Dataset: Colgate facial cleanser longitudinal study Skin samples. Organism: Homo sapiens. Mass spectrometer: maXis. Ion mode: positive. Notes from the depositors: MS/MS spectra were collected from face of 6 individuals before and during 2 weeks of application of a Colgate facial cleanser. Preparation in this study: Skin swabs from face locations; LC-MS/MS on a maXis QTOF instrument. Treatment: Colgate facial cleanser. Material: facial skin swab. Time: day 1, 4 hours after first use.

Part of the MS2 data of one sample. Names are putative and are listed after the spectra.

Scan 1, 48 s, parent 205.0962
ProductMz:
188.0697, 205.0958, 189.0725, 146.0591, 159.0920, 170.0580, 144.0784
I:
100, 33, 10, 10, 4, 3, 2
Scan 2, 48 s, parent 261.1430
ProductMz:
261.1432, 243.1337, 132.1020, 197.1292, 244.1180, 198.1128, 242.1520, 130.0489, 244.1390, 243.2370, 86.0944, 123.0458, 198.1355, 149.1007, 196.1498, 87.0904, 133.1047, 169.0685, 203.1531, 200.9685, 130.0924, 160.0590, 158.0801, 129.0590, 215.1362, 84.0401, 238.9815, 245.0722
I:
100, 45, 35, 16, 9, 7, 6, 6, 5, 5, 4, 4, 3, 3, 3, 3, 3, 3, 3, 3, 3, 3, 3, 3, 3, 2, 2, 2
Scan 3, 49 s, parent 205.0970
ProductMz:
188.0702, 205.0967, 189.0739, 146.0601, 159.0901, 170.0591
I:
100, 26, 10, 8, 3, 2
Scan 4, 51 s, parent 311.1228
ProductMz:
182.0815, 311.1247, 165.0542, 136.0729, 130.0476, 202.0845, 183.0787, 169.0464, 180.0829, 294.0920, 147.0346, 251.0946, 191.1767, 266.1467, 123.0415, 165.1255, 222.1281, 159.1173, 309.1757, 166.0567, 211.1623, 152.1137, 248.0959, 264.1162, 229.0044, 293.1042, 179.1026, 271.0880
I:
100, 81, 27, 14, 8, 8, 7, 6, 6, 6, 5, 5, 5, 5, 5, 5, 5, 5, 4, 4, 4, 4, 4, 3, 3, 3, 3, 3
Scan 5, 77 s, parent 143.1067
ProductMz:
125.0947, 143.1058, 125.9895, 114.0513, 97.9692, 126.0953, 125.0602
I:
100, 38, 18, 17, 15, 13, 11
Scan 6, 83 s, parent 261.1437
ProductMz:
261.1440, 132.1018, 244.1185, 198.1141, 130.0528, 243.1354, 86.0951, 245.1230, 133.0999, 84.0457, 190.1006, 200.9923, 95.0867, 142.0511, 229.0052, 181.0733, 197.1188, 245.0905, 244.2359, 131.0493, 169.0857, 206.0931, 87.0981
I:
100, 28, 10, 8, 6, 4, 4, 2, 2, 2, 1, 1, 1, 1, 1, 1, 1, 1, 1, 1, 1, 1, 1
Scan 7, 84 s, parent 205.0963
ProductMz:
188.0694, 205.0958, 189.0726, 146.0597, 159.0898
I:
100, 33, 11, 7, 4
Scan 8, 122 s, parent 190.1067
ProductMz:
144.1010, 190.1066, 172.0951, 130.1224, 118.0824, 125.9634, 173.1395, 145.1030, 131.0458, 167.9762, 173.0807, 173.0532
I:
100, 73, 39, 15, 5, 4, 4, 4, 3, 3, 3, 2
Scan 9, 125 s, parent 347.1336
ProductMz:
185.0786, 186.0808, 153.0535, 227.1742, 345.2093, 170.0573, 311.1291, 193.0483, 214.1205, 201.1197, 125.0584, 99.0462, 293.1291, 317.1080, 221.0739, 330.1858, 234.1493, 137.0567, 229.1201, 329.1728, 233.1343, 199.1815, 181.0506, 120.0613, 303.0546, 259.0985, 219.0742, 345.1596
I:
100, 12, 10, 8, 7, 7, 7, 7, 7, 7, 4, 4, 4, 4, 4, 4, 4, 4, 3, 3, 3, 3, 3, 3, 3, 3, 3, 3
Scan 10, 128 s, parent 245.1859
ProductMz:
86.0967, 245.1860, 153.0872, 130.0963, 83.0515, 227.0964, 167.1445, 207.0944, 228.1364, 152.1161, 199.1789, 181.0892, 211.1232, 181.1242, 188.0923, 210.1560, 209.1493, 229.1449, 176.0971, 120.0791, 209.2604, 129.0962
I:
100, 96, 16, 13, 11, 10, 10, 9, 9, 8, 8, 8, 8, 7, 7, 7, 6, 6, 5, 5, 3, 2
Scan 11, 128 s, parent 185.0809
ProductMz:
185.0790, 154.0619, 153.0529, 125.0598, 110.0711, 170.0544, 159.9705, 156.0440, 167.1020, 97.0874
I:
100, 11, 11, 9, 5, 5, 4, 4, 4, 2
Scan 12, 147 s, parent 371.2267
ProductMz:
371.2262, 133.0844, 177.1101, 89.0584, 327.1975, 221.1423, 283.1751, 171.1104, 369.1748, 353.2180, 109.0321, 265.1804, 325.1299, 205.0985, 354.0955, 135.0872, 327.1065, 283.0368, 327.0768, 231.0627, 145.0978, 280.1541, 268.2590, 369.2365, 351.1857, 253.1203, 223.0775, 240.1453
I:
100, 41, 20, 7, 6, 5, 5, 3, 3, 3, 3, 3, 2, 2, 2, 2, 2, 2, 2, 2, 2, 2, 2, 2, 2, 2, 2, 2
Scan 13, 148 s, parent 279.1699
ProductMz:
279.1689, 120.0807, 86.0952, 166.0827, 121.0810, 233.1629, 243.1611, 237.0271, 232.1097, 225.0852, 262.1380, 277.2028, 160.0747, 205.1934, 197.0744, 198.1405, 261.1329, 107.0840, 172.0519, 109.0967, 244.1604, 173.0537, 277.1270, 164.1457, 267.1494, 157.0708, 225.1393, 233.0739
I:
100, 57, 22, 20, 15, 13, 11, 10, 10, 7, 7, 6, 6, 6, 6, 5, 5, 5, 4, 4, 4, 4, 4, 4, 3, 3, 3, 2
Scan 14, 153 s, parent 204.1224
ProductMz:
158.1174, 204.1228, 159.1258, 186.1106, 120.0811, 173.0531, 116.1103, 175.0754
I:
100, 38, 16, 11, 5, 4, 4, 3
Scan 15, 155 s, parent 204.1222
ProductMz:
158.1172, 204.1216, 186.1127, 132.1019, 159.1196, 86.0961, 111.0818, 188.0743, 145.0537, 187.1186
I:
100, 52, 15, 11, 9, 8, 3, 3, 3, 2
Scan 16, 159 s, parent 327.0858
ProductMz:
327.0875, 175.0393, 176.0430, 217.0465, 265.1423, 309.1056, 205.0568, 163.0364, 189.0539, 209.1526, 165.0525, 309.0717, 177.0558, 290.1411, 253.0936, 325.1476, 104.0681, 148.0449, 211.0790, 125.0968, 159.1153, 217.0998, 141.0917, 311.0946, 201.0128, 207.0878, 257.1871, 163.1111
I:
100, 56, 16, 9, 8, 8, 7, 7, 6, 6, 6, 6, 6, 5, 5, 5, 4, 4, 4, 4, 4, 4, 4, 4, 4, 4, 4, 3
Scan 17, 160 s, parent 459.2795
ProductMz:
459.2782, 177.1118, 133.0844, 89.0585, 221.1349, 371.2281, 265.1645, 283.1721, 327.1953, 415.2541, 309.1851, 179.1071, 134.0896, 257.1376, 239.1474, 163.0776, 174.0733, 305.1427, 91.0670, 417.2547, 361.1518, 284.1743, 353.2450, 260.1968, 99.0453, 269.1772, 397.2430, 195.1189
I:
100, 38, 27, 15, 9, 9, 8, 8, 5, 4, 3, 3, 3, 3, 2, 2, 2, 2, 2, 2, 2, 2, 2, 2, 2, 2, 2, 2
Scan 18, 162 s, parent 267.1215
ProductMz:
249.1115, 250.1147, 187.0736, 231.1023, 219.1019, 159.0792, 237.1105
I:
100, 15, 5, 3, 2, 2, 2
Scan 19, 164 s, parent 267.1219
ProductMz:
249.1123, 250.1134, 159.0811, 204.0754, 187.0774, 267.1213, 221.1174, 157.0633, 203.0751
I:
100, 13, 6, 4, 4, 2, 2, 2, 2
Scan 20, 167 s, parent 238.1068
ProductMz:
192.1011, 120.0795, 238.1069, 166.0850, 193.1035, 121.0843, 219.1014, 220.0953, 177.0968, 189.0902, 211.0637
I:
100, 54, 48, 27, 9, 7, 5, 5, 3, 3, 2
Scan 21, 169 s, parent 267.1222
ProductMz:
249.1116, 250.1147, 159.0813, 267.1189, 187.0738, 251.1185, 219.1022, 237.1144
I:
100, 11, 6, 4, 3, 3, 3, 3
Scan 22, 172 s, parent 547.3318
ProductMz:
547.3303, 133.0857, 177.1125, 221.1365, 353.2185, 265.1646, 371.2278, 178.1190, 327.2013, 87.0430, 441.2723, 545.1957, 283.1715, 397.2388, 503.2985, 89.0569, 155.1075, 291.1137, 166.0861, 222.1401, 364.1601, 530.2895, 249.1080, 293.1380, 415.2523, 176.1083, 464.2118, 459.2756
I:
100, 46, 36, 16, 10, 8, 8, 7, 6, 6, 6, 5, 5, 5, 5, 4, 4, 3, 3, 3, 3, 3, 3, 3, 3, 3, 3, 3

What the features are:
1 (205.0962): [M+H]+, C11H12N2O2, NC(Cc1c[nH]c2ccccc12)C(=O)O, Tryptophan [level 2] Could also be O=C(O)CNCc1c[nH]c2ccccc12.
2 (261.1430): Ion C11H21N2O5+, likely [M+H]+ of C11H20N2O5; structure open.
Ranked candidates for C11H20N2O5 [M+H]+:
gamma-Glutamylleucine, CC(C)CC(NC(=O)CCC(N)C(=O)O)C(=O)O (0.20)
gamma-Glu-Ile, CCC(C)C(NC(=O)CCC(N)C(=O)O)C(=O)O (0.06)
not listed (0.74)
3 (205.0970): The ion is C11H13N2O2+.
4 (311.1228): Glutamyltyrosine, NC(CCC(=O)NC(Cc1ccc(O)cc1)C(=O)O)C(=O)O; C14H18N2O6, [M+H]+. No standard was run.
Ranked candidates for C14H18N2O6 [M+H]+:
Glutamyltyrosine, NC(CCC(=O)NC(Cc1ccc(O)cc1)C(=O)O)C(=O)O (0.94)
not listed (0.06)
5 (143.1067): Ion C8H15O2+, likely [M+H]+ of C8H14O2; structure open. Confidence 0.92.
Ranked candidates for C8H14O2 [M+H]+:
gamma-Octanolactone, CCCCC1CCC(=O)O1 (0.19)
hex-2-enyl acetate, CCCC=CCOC(C)=O (0.05)
not listed (0.76)
6 (261.1437): Formula C11H20N2O5, ion [M+H]+. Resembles gamma-Glutamylleucine (CC(C)CC(N=C(O)CCC(N)C(=O)O)C(=O)O) but not peak for peak; possibly an isomer.
7 (205.0963): Main product ions: 188.0694 C11H10NO2+, 159.0898 C10H11N2+, 146.0597 C9H8NO+. The ion is C11H13N2O2+. Confidence 1.00.
8 (190.1067): Main product ions: 172.0951 C8H14NO3+, 144.1010 C7H14NO2+. The ion is C8H16NO4+. Class: Carboxylic acids and derivatives. Confidence 1.00.
9 (347.1336): Fragments: 185.0786 C9H13O4+, 153.0535 C8H9O3+. Ion C15H23O9+, likely [M+H]+ of C15H22O9; structure open. Confidence 0.96.
10 (245.1859): Ion C12H25N2O3+, likely [M+H]+ of C12H24N2O3; structure open.
Ranked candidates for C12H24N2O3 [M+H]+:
Leucylleucine, CC(C)CC(N)C(=O)NC(CC(C)C)C(=O)O (0.16)
H-Leu-Ile-OH, CCC(C)C(NC(=O)C(N)CC(C)C)C(=O)O (0.08)
2-(2-aminohexanoylamino)-4-methylpentanoic acid, CCCCC(N)C(=O)NC(CC(C)C)C(=O)O (0.03)
H-Ile-Leu-OH, CCC(C)C(N)C(=O)NC(CC(C)C)C(=O)O (0.03)
not listed (0.70)
11 (185.0809): The ion is C9H13O4+. Possibly formed in the source.
12 (371.2267): The ion is C16H35O9+.
13 (279.1699): Ion C15H23N2O3+, likely [M+H]+ of C15H22N2O3; structure open. Class: Carboxylic acids and derivatives.
Ranked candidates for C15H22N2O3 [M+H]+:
H-Leu-Phe-OH, CC(C)CC(N)C(=O)NC(Cc1ccccc1)C(=O)O (0.15)
H-Ile-Phe, CCC(C)C(N)C(=O)NC(Cc1ccccc1)C(=O)O (0.05)
not listed (0.80)
14 (204.1224): Fragments: 186.1106 C9H16NO3+, 158.1174 C8H16NO2+, 120.0811 C8H10N+. The ion is C9H18NO4+. Confidence 1.00.
15 (204.1222): The ion is C9H18NO4+. Class: Carboxylic acids and derivatives.
16 (327.0858): Peaks explained: 189.0539 C11H9O3+, 175.0393 C10H7O3+, 165.0525 C9H9O3+. The ion is C18H15O6+. Confidence 0.93.
17 (459.2795): Assigned ions: 371.2281 C16H35O9+, 177.1118 C8H17O4+, 133.0844 C6H13O3+, 89.0585 C4H9O2+. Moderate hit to decaethylene glycol, OCCOCCOCCOCCOCCOCCOCCOCCOCCOCCO; C20H42O11 as [M+H]+. The formula is firmer than the structure.
18 (267.1215): The ion is C14H19O5+.
19 (267.1219): Ion C14H19O5+, likely [M+H]+ of C14H18O5; structure open.
20 (238.1068): The ion is C12H16NO4+.
21 (267.1222): Ion C14H19O5+, likely [M+H]+ of C14H18O5; structure open.
22 (547.3318): Fragments: 265.1646 C12H25O6+, 221.1365 C10H21O5+, 177.1125 C8H17O4+, 133.0857 C6H13O3+. The ion is C24H51O13+. Confidence 0.99.
